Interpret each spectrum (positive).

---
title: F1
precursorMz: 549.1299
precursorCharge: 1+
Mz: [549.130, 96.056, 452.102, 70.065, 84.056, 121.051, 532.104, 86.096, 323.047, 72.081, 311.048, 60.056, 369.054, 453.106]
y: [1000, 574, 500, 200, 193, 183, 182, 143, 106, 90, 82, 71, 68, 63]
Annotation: C18H20F3N8O9+ fits the precursor and fragments; [M+H]+ of C18H19F3N8O9. Structure not assigned. RT = 106 s.
Peak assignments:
  70.065 C4H8N+
  72.081 C4H10N+
  84.056 C3H6N3+
  86.096 C5H12N+
  96.056 C4H6N3+
  121.051 C5H5N4+
  452.102 C15H17F3N5O8+ (loss of C3H3N3O)
  532.104 C18H17F3N7O9+ (loss of NH3)
  549.130 C18H20F3N8O9+ (precursor)

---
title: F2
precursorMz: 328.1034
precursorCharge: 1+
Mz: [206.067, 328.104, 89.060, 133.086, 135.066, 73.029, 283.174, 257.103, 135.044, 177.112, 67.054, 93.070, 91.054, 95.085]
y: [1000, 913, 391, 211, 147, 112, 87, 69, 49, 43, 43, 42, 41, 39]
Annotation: Ion C15H14N5O4+, likely [M+H]+ of C15H13N5O4; structure open. RT = 155 s.
Peak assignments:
  67.054 C5H7+
  73.029 C3H5O2+
  91.054 C7H7+
  93.070 C7H9+
  135.044 C8H7O2+ (loss of C7H7N5O2)
  135.066 C6H7N4+ (loss of C9H7NO4)
  206.067 C8H8N5O2+ (loss of C7H6O2)
  257.103 C13H13N4O2+ (loss of C2HNO2)
  328.104 C15H14N5O4+ (precursor)

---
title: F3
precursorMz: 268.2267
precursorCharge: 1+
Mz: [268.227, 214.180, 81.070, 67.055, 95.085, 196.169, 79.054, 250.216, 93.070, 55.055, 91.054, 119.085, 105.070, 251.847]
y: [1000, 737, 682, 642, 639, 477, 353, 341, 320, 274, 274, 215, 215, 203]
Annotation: Level 3: related to the [M+H]+ ion of rosiptor, C=C1CCC2C(CN)C(C3(C)CCC(O)CC3CO)CCC12C, with -C4H6 (-54.0470 Da). So [M+H]+ of C16H29NO2. The formula is firmer than the structure. RT = 147 s.
Peak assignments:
  55.055 C4H7+
  67.055 C5H7+
  79.054 C6H7+ (loss of C10H23NO2)
  81.070 C6H9+ (loss of C10H21NO2)
  91.054 C7H7+ (loss of C9H23NO2)
  93.070 C7H9+ (loss of C9H21NO2)
  95.085 C7H11+ (loss of C9H19NO2)
  105.070 C8H9+ (loss of C8H21NO2)
  119.085 C9H11+ (loss of C7H19NO2)
  250.216 C16H28NO+ (loss of H2O)
  268.227 C16H30NO2+ (precursor)

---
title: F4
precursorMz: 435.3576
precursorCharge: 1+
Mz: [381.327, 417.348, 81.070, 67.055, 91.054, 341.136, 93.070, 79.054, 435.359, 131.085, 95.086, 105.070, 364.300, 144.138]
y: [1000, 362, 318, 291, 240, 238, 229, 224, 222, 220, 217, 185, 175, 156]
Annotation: Ion C26H47N2O3+, likely [M+H]+ of C26H46N2O3; structure open. RT = 137 s.
Peak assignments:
  67.055 C5H7+
  79.054 C6H7+
  81.070 C6H9+
  91.054 C7H7+
  93.070 C7H9+
  95.086 C7H11+
  105.070 C8H9+
  131.085 C10H11+
  144.138 C8H18NO+
  364.300 C26H38N+ (loss of H9NO3)
  381.327 C26H41N2+ (loss of 3 H2O)
  417.348 C26H45N2O2+ (loss of H2O)
  435.359 C26H47N2O3+ (precursor)

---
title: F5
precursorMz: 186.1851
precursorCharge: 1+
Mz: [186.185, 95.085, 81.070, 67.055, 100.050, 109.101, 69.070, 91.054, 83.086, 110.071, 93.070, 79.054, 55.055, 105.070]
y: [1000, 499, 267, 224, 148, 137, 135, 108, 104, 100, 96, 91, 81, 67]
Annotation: The ion is C11H24NO+. RT = 138 s.
Peak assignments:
  55.055 C4H7+ (loss of C7H17NO)
  67.055 C5H7+ (loss of C6H17NO)
  69.070 C5H9+ (loss of C6H15NO)
  79.054 C6H7+ (loss of C5H17NO)
  81.070 C6H9+ (loss of C5H15NO)
  83.086 C6H11+ (loss of C5H13NO)
  93.070 C7H9+ (loss of C4H15NO)
  95.085 C7H11+ (loss of C4H13NO)
  109.101 C8H13+ (loss of C3H11NO)
  186.185 C11H24NO+ (precursor)

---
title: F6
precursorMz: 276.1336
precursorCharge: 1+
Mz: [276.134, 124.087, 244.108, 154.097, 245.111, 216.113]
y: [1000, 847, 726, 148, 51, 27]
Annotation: Ion C14H18N3O3+, likely [M+H]+ of C14H17N3O3; structure open. Class: Benzodioxoles. RT = 129 s.
Peak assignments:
  124.087 C6H10N3+ (loss of C8H8O3)
  154.097 C7H12N3O+ (loss of C7H6O2)
  244.108 C13H14N3O2+ (loss of CH4O)
  276.134 C14H18N3O3+ (precursor)

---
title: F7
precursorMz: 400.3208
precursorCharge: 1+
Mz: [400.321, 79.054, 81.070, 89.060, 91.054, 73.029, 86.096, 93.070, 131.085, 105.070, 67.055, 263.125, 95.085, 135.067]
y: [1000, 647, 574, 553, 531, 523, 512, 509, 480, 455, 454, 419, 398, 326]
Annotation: The ion is C26H42NO2+. RT = 130 s.
Peak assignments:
  67.055 C5H7+
  73.029 C3H5O2+
  79.054 C6H7+
  81.070 C6H9+
  86.096 C5H12N+
  91.054 C7H7+
  93.070 C7H9+
  95.085 C7H11+
  105.070 C8H9+
  131.085 C10H11+
  400.321 C26H42NO2+ (precursor)

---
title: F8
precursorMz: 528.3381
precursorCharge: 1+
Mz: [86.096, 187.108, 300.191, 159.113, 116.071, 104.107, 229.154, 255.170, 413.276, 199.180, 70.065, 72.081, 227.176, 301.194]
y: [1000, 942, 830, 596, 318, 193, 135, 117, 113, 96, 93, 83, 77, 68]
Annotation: Ion C25H46N5O7+, likely [M+H]+ of C25H45N5O7; structure open. RT = 137 s.
Peak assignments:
  70.065 C4H8N+
  72.081 C4H10N+
  86.096 C5H12N+
  104.107 C5H14NO+
  116.071 C5H10NO2+
  159.113 C7H15N2O2+
  187.108 C8H15N2O3+
  199.180 C11H23N2O+
  227.176 C12H23N2O2+
  229.154 C11H21N2O3+
  255.170 C13H23N2O3+
  300.191 C14H26N3O4+
  413.276 C20H37N4O5+ (loss of C5H9NO2)

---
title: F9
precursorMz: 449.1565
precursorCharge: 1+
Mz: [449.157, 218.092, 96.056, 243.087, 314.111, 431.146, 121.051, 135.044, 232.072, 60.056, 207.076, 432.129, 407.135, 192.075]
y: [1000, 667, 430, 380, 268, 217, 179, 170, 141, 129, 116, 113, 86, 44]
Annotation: Ion C22H21N6O5+, likely [M+H]+ of C22H20N6O5; structure open. RT = 154 s.
Peak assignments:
  96.056 C4H6N3+
  121.051 C5H5N4+
  135.044 C8H7O2+
  207.076 C10H11N2O3+
  218.092 C11H12N3O2+
  232.072 C11H10N3O3+
  243.087 C12H11N4O2+
  314.111 C14H14N6O3+•
  407.135 C21H19N4O5+ (loss of CH2N2)
  431.146 C22H19N6O4+ (loss of H2O)
  432.129 C22H18N5O5+ (loss of NH3)
  449.157 C22H21N6O5+ (precursor)

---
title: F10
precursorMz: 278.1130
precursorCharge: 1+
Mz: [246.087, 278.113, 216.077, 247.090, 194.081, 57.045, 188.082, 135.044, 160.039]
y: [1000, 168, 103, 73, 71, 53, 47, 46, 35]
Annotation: Ion C13H16N3O4+, likely [M+H]+ of C13H15N3O4; structure open. RT = 124 s.
Peak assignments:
  57.045 C2H5N2+
  135.044 C8H7O2+ (loss of C5H9N3O2)
  188.082 C10H10N3O+ (loss of C3H6O3)
  194.081 C10H12NO3+ (loss of C3H4N2O)
  216.077 C11H10N3O2+ (loss of C2H6O2)
  246.087 C12H12N3O3+ (loss of CH4O)
  278.113 C13H16N3O4+ (precursor)

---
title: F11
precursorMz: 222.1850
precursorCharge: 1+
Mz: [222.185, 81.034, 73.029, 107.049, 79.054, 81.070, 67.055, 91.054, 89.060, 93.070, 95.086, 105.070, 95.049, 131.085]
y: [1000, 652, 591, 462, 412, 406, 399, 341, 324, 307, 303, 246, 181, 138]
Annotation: The ion is C14H24NO+. RT = 135 s.
Peak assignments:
  67.055 C5H7+ (loss of C9H17NO)
  79.054 C6H7+ (loss of C8H17NO)
  81.034 C5H5O+ (loss of C9H19N)
  81.070 C6H9+ (loss of C8H15NO)
  91.054 C7H7+ (loss of C7H17NO)
  93.070 C7H9+ (loss of C7H15NO)
  95.049 C6H7O+ (loss of C8H17N)
  95.086 C7H11+ (loss of C7H13NO)
  105.070 C8H9+ (loss of C6H15NO)
  107.049 C7H7O+ (loss of C7H17N)
  222.185 C14H24NO+ (precursor)

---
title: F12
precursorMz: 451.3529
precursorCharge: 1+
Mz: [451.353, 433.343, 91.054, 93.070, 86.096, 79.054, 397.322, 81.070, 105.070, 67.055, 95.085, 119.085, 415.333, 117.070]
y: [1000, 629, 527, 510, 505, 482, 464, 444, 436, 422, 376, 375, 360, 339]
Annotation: Tentative composition C26H47N2O4+. RT = 123 s.
Chance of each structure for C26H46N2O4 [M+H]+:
  0.11 CCCCCC(O)C=CC1C(O)CC(=O)C1CC=CCCCCCC(=O)NCCCCN (in silico)
  0.89 none of these
Peak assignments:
  67.055 C5H7+
  79.054 C6H7+
  81.070 C6H9+
  86.096 C5H12N+
  91.054 C7H7+
  93.070 C7H9+
  95.085 C7H11+
  105.070 C8H9+
  117.070 C9H9+
  119.085 C9H11+
  397.322 C26H41N2O+ (loss of 3 H2O)
  415.333 C26H43N2O2+ (loss of 2 H2O)
  433.343 C26H45N2O3+ (loss of H2O)
  451.353 C26H47N2O4+ (precursor)

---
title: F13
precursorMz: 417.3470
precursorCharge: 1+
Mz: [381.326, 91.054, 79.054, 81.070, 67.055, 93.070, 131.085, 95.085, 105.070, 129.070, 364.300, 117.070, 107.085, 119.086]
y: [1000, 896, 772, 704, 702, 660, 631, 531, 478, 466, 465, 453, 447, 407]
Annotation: Tentative composition C26H45N2O2+. RT = 148 s.
Peak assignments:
  67.055 C5H7+
  79.054 C6H7+
  81.070 C6H9+
  91.054 C7H7+
  93.070 C7H9+
  95.085 C7H11+
  105.070 C8H9+
  107.085 C8H11+
  117.070 C9H9+
  119.086 C9H11+
  129.070 C10H9+
  131.085 C10H11+
  364.300 C26H38N+ (loss of 2 H2O + NH3)
  381.326 C26H41N2+ (loss of 2 H2O)

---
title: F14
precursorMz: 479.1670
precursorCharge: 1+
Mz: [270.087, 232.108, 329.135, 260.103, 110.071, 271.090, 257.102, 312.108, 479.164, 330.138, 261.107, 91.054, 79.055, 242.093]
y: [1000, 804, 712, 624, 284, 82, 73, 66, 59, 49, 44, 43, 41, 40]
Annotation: No confident match or formula. RT = 151 s

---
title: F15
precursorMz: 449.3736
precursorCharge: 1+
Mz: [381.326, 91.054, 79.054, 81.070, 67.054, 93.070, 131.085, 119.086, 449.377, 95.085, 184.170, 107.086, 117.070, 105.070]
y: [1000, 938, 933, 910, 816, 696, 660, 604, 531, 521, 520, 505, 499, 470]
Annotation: No confident match or formula. RT = 148 s

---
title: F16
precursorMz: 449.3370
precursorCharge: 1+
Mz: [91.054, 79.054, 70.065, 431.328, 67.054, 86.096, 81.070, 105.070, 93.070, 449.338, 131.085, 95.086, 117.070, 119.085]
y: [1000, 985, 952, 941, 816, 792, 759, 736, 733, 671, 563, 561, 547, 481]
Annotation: The ion is C26H45N2O4+. RT = 125 s.
Peak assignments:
  67.054 C5H7+
  70.065 C4H8N+
  79.054 C6H7+
  81.070 C6H9+
  86.096 C5H12N+
  91.054 C7H7+
  93.070 C7H9+
  95.086 C7H11+
  105.070 C8H9+
  117.070 C9H9+
  119.085 C9H11+
  131.085 C10H11+
  431.328 C26H43N2O3+ (loss of H2O)
  449.338 C26H45N2O4+ (precursor)

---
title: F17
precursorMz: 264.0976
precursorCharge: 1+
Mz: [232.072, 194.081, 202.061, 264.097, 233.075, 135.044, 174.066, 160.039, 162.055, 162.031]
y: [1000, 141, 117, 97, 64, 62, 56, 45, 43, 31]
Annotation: Ion C12H14N3O4+, likely [M+H]+ of C12H13N3O4; structure open. Class: Carboxylic acids and derivatives. RT = 108 s.
Chance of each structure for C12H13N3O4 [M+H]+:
  0.12 COC1(Cc2ccc3c(c2)OCO3)N=C(N)NC1=O (in silico)
  0.88 none of these
Peak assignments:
  135.044 C8H7O2+ (loss of C4H7N3O2)
  160.039 C9H6NO2+ (loss of C3H8N2O2)
  162.055 C9H8NO2+ (loss of C3H6N2O2)
  174.066 C9H8N3O+ (loss of C3H6O3)
  194.081 C10H12NO3+ (loss of C2H2N2O)
  202.061 C10H8N3O2+ (loss of C2H6O2)
  232.072 C11H10N3O3+ (loss of CH4O)
  264.097 C12H14N3O4+ (precursor)

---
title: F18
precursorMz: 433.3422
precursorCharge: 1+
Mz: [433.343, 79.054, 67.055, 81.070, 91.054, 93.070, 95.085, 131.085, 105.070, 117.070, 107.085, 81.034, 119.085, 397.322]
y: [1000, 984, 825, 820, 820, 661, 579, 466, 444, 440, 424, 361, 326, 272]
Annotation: The ion is C26H45N2O3+. RT = 150 s.
Peak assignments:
  67.055 C5H7+
  79.054 C6H7+
  81.034 C5H5O+
  81.070 C6H9+
  91.054 C7H7+
  93.070 C7H9+
  95.085 C7H11+
  105.070 C8H9+
  107.085 C8H11+
  117.070 C9H9+
  119.085 C9H11+
  131.085 C10H11+
  397.322 C26H41N2O+ (loss of 2 H2O)
  433.343 C26H45N2O3+ (precursor)

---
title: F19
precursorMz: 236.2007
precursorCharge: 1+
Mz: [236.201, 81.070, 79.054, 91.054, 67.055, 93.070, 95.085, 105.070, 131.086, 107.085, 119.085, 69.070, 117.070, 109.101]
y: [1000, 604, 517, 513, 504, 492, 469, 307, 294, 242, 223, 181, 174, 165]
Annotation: The ion is C15H26NO+. RT = 153 s.
Peak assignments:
  67.055 C5H7+ (loss of C10H19NO)
  69.070 C5H9+ (loss of C10H17NO)
  79.054 C6H7+ (loss of C9H19NO)
  81.070 C6H9+ (loss of C9H17NO)
  91.054 C7H7+ (loss of C8H19NO)
  93.070 C7H9+ (loss of C8H17NO)
  95.085 C7H11+ (loss of C8H15NO)
  105.070 C8H9+ (loss of C7H17NO)
  107.085 C8H11+ (loss of C7H15NO)
  109.101 C8H13+ (loss of C7H13NO)
  117.070 C9H9+ (loss of C6H17NO)
  119.085 C9H11+ (loss of C6H15NO)
  236.201 C15H26NO+ (precursor)

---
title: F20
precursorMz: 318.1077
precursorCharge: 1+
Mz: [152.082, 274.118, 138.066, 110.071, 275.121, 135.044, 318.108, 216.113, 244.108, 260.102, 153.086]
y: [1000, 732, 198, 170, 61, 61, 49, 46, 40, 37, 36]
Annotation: Ion C15H16N3O5+; neutral C15H15N3O5, RDBE 10; structure open. RT = 131 s.
Peak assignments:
  110.071 C5H8N3+
  135.044 C8H7O2+ (loss of C7H9N3O3)
  138.066 C6H8N3O+ (loss of C9H8O4)
  152.082 C7H10N3O+ (loss of C8H6O4)
  216.113 C12H14N3O+ (loss of C3H2O4)
  274.118 C14H16N3O3+ (loss of CO2)
  318.108 C15H16N3O5+ (precursor)

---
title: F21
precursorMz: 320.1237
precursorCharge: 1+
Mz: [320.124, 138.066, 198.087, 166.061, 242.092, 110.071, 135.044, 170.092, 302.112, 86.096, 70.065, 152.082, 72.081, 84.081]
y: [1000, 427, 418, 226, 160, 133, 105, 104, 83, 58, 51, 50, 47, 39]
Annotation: Ion C15H18N3O5+, likely [M+H]+ of C15H17N3O5; structure open. RT = 114 s.
Peak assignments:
  70.065 C4H8N+
  72.081 C4H10N+
  84.081 C5H10N+
  86.096 C5H12N+
  110.071 C5H8N3+
  135.044 C8H7O2+ (loss of C7H11N3O3)
  138.066 C6H8N3O+ (loss of C9H10O4)
  152.082 C7H10N3O+ (loss of C8H8O4)
  166.061 C7H8N3O2+ (loss of C8H10O3)
  170.092 C7H12N3O2+ (loss of C8H6O3)
  198.087 C8H12N3O3+ (loss of C7H6O2)
  242.092 C13H12N3O2+ (loss of C2H6O3)
  320.124 C15H18N3O5+ (precursor)

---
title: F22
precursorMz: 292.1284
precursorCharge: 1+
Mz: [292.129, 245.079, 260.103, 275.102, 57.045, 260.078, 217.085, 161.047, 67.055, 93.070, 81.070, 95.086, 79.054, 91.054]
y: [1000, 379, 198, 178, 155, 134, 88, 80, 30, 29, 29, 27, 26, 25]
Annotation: Ion C14H18N3O4+, likely [M+H]+ of C14H17N3O4; structure open. RT = 139 s.
Peak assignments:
  57.045 C2H5N2+
  67.055 C5H7+
  79.054 C6H7+
  81.070 C6H9+
  91.054 C7H7+
  93.070 C7H9+ (loss of C7H9N3O4)
  95.086 C7H11+ (loss of C7H7N3O4)
  161.047 C9H7NO2+•
  217.085 C11H11N3O2+•
  245.079 C12H11N3O3+•
  260.078 C13H12N2O4+•
  260.103 C13H14N3O3+ (loss of CH4O)
  275.102 C14H15N2O4+ (loss of NH3)
  292.129 C14H18N3O4+ (precursor)

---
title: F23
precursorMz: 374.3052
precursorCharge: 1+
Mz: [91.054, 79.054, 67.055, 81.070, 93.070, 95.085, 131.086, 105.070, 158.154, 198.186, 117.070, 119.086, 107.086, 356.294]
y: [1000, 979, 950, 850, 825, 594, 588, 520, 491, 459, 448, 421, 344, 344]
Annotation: The ion is C24H40NO2+. RT = 148 s.
Peak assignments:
  67.055 C5H7+
  79.054 C6H7+
  81.070 C6H9+
  91.054 C7H7+
  93.070 C7H9+
  95.085 C7H11+
  105.070 C8H9+
  107.086 C8H11+
  117.070 C9H9+
  119.086 C9H11+
  131.086 C10H11+
  158.154 C9H20NO+
  198.186 C12H24NO+ (loss of C12H16O)
  356.294 C24H38NO+ (loss of H2O)

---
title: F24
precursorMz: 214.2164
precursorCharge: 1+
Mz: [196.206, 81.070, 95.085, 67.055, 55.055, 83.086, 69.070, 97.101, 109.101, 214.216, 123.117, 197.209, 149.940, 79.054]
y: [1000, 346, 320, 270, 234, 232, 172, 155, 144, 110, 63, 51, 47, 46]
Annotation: Ion C13H28NO+, likely [M+H]+ of C13H27NO; structure open. RT = 154 s.
Peak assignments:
  55.055 C4H7+ (loss of C9H21NO)
  67.055 C5H7+ (loss of C8H21NO)
  69.070 C5H9+ (loss of C8H19NO)
  79.054 C6H7+ (loss of C7H21NO)
  81.070 C6H9+ (loss of C7H19NO)
  83.086 C6H11+ (loss of C7H17NO)
  95.085 C7H11+ (loss of C6H17NO)
  97.101 C7H13+ (loss of C6H15NO)
  109.101 C8H13+ (loss of C5H15NO)
  196.206 C13H26N+ (loss of H2O)
  214.216 C13H28NO+ (precursor)

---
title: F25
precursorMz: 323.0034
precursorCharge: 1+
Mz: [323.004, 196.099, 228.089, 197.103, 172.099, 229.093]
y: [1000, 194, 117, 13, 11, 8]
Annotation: Unassigned. RT = 149 s

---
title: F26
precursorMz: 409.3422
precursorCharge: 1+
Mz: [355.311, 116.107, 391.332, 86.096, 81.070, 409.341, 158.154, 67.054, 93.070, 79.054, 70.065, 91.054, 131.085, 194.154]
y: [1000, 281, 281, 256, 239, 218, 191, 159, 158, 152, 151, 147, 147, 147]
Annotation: Ion C24H45N2O3+, likely [M+H]+ of C24H44N2O3; structure open. RT = 125 s.
Peak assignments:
  67.054 C5H7+
  70.065 C4H8N+
  79.054 C6H7+
  81.070 C6H9+
  86.096 C5H12N+
  91.054 C7H7+
  93.070 C7H9+
  116.107 C6H14NO+
  131.085 C10H11+
  158.154 C9H20NO+
  194.154 C12H20NO+
  355.311 C24H39N2+ (loss of 3 H2O)
  391.332 C24H43N2O2+ (loss of H2O)
  409.341 C24H45N2O3+ (precursor)

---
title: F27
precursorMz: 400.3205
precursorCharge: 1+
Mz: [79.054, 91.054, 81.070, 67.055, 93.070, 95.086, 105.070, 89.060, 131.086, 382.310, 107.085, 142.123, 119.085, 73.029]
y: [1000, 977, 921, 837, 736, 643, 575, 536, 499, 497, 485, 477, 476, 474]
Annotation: The ion is C26H42NO2+. RT = 154 s.
Peak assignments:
  67.055 C5H7+
  73.029 C3H5O2+
  79.054 C6H7+
  81.070 C6H9+
  91.054 C7H7+
  93.070 C7H9+
  95.086 C7H11+
  105.070 C8H9+
  107.085 C8H11+
  119.085 C9H11+
  131.086 C10H11+
  142.123 C8H16NO+
  382.310 C26H40NO+ (loss of H2O)

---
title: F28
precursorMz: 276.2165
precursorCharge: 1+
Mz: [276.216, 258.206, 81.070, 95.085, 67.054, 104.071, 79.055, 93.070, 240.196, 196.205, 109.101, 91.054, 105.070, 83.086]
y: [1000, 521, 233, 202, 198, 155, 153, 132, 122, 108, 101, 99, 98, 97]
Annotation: Ion C14H30NO4+, likely [M+H]+ of C14H29NO4; structure open. RT = 120 s.
Peak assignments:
  67.054 C5H7+
  79.055 C6H7+ (loss of C8H23NO4)
  81.070 C6H9+ (loss of C8H21NO4)
  83.086 C6H11+ (loss of C8H19NO4)
  91.054 C7H7+ (loss of C7H23NO4)
  93.070 C7H9+ (loss of C7H21NO4)
  95.085 C7H11+ (loss of C7H19NO4)
  104.071 C4H10NO2+ (loss of C10H20O2)
  105.070 C8H9+ (loss of C6H21NO4)
  109.101 C8H13+ (loss of C6H17NO4)
  196.205 C13H26N+ (loss of CH4O4)
  240.196 C14H26NO2+ (loss of 2 H2O)
  258.206 C14H28NO3+ (loss of H2O)
  276.216 C14H30NO4+ (precursor)

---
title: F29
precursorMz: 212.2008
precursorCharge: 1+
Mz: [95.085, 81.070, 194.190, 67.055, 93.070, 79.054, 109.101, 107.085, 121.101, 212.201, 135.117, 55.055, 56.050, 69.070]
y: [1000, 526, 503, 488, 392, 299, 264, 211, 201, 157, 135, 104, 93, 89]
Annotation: Ion C13H26NO+, likely [M+H]+ of C13H25NO; structure open. RT = 144 s.
Peak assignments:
  55.055 C4H7+ (loss of C9H19NO)
  56.050 C3H6N+ (loss of C10H20O)
  67.055 C5H7+ (loss of C8H19NO)
  69.070 C5H9+ (loss of C8H17NO)
  79.054 C6H7+ (loss of C7H19NO)
  81.070 C6H9+ (loss of C7H17NO)
  93.070 C7H9+ (loss of C6H17NO)
  95.085 C7H11+ (loss of C6H15NO)
  107.085 C8H11+ (loss of C5H15NO)
  109.101 C8H13+ (loss of C5H13NO)
  135.117 C10H15+ (loss of C3H11NO)
  194.190 C13H24N+ (loss of H2O)
  212.201 C13H26NO+ (precursor)

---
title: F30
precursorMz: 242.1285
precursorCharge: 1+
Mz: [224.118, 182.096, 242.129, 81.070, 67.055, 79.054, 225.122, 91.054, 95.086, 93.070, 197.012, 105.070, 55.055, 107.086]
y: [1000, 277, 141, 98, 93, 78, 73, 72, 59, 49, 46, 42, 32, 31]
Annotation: Ion C14H16N3O+, likely [M+H]+ of C14H15N3O; structure open. RT = 142 s.
Peak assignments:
  67.055 C5H7+ (loss of C9H9N3O)
  79.054 C6H7+ (loss of C8H9N3O)
  81.070 C6H9+ (loss of C8H7N3O)
  91.054 C7H7+ (loss of C7H9N3O)
  93.070 C7H9+ (loss of C7H7N3O)
  95.086 C7H11+ (loss of C7H5N3O)
  105.070 C8H9+ (loss of C6H7N3O)
  182.096 C13H12N+ (loss of CH4N2O)
  224.118 C14H14N3+ (loss of H2O)
  242.129 C14H16N3O+ (precursor)

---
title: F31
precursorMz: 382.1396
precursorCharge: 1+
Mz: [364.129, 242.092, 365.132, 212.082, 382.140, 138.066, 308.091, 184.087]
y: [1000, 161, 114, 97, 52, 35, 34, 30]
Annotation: Ion C20H20N3O5+, likely [M+H]+ of C20H19N3O5; structure open. Class: Benzodioxoles. RT = 153 s.
Peak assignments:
  212.082 C12H10N3O+ (loss of C8H10O4)
  242.092 C13H12N3O2+ (loss of C7H8O3)
  364.129 C20H18N3O4+ (loss of H2O)
  382.140 C20H20N3O5+ (precursor)

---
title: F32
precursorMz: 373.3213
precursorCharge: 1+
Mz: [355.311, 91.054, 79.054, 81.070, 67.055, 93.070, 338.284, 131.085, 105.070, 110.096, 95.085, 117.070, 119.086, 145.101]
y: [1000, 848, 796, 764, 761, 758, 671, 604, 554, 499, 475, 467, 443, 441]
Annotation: The ion is C24H41N2O+. RT = 155 s.
Peak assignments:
  67.055 C5H7+
  79.054 C6H7+
  81.070 C6H9+
  91.054 C7H7+
  93.070 C7H9+
  95.085 C7H11+
  105.070 C8H9+
  110.096 C7H12N+
  117.070 C9H9+
  119.086 C9H11+
  131.085 C10H11+
  145.101 C11H13+
  338.284 C24H36N+ (loss of H2O + NH3)
  355.311 C24H39N2+ (loss of H2O)

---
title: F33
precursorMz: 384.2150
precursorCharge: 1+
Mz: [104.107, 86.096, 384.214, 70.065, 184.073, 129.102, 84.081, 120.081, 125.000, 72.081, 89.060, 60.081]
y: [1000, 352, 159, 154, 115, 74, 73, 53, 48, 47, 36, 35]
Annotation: Level 3: related to LPC 10:0, with -C2H4 (-28.0313 Da). Likely C16H34NO7P, observed as [M+H]+. Treat the relationship as a lead only. RT = 111 s.
Peak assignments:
  60.081 C3H10N+
  70.065 C4H8N+
  72.081 C4H10N+
  84.081 C5H10N+
  86.096 C5H12N+
  104.107 C5H14NO+
  125.000 C2H6O4P+
  184.073 C5H15NO4P+
  384.214 C16H35NO7P+ (precursor)

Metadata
Source given for the study: environmental samples
Mass spectrometer: Q Exactive
Preparation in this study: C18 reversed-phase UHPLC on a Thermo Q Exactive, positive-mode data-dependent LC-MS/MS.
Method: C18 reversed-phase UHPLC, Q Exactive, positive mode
Title: EMP 500 Metabolomics
